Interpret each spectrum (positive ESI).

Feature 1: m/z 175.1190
[60.0559, 60],[70.0652, 100] = C4H8N+,[72.0807, 6] = C4H10N+,[87.0444, 3],[87.0501, 3],[112.0866, 8] = C5H10N3+ (loss of CH5NO2),[113.8950, 2],[115.0873, 3] = C5H11N2O+ (loss of CH4N2O),[116.0706, 61] = C5H10NO2+ (loss of CH5N3),[130.0977, 23] = C5H12N3O+ (loss of CH3NO),[158.0927, 17] = C6H12N3O2+ (loss of NH3),[175.1192, 37] = C6H15N4O2+ precursor
Assignment: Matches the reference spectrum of Arginine. Formula C6H14N4O2, ion [M+H]+, structure N=C(N)NCCCC(N)C(=O)O. Regioisomers cannot be ruled out by MS2. Belongs to Organic acids and derivatives > Carboxylic acids and derivatives. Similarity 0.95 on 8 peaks. It comes off at 892 s. CE 40.

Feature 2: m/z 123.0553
[78.9556, 2],[80.0494, 11] = C5H6N+ (loss of HNCO),[96.0443, 2] = C5H6NO+ (loss of HCN),[106.0290, 1] = C6H4NO+ (loss of NH3),[123.0552, 100] = C6H7N2O+ precursor
Assignment: Nicotinamide, NC(=O)c1cccnc1; C6H6N2O, [M+H]+. No standard was run. Class: Pyridines and derivatives. (p = 0.91). It comes off at 868 s. CE 40.
Chance of each structure for C6H6N2O [M+H]+: Nicotinamide, NC(=O)c1cccnc1: 91% | other: 9%

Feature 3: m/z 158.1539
[57.0699, 3] = C4H9+,[58.0654, 38] = C3H8N+,[60.0788, 1],[70.0651, 10] = C4H8N+ (loss of C5H12O),[72.0808, 9] = C4H10N+ (loss of C5H10O),[81.0698, 2] = C6H9+ (loss of C3H11NO),[84.0807, 6] = C5H10N+ (loss of C4H10O),[85.0648, 4] = C5H9O+ (loss of C4H11N),[89.1071, 5],[95.0856, 3] = C7H11+ (loss of C2H9NO),[98.0961, 2] = C6H12N+ (loss of C3H8O),[102.0910, 6] = C5H12NO+ (loss of C4H8),[104.8495, 2],[112.0754, 2],[123.1168, 9] = C9H15+ (loss of H2O + NH3),[140.1432, 2] = C9H18N+ (loss of H2O),[158.1539, 100] = C9H20NO+ precursor
Assignment: Ion C9H20NO+, likely [M+H]+ of C9H19NO; structure open. (p = 0.74). It comes off at 800 s. CE 40.
Chance of each structure for C9H19NO [M+H]+: 2,2,6,6-Tetramethyl-4-piperidinol, CC1(C)CC(O)CC(C)(C)N1: 44% | other: 56%

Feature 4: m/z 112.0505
[69.0444, 7] = C3H5N2+ (loss of HNCO),[95.0238, 8] = C4H3N2O+ (loss of NH3),[108.9686, 8],[112.0506, 100] = C4H6N3O+ precursor
Assignment: Ion C4H6N3O+, likely [M+H]+ of C4H5N3O; structure open. (p = 0.93). It comes off at 820 s. CE 40.
Chance of each structure for C4H5N3O [M+H]+: Cytosine, N=c1ccnc(O)[nH]1: 36% | Imexon, NC1=NC(=O)N2CC12: 5% | other: 59%

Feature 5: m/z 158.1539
[57.0701, 3] = C4H9+,[58.0654, 42] = C3H8N+,[70.0650, 8] = C4H8N+ (loss of C5H12O),[72.0807, 8] = C4H10N+ (loss of C5H10O),[84.0805, 8] = C5H10N+ (loss of C4H10O),[85.0647, 5] = C5H9O+ (loss of C4H11N),[89.1071, 7],[95.0853, 2] = C7H11+ (loss of C2H9NO),[102.0911, 6] = C5H12NO+ (loss of C4H8),[112.0758, 2],[114.8593, 2],[116.0700, 2],[123.1166, 9] = C9H15+ (loss of H2O + NH3),[140.1425, 2] = C9H18N+ (loss of H2O),[158.1538, 100] = C9H20NO+ precursor
Assignment: Ion C9H20NO+, likely [M+H]+ of C9H19NO; structure open. (p = 0.74). It comes off at 776 s. CE 40.
Chance of each structure for C9H19NO [M+H]+: 2,2,6,6-Tetramethyl-4-piperidinol, CC1(C)CC(O)CC(C)(C)N1: 44% | other: 56%

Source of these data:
Source: Homo sapiens
Acquired on: Thermo Q Exactive Plus Orbitrap
Material: peripheral blood myeloid cells
Clinical group: glioblastoma
Sample metadata: chromatography: HILIC; Water''s Xbridge amide (100 x 3mm, 3.5 um); treatment: PBMC
Project: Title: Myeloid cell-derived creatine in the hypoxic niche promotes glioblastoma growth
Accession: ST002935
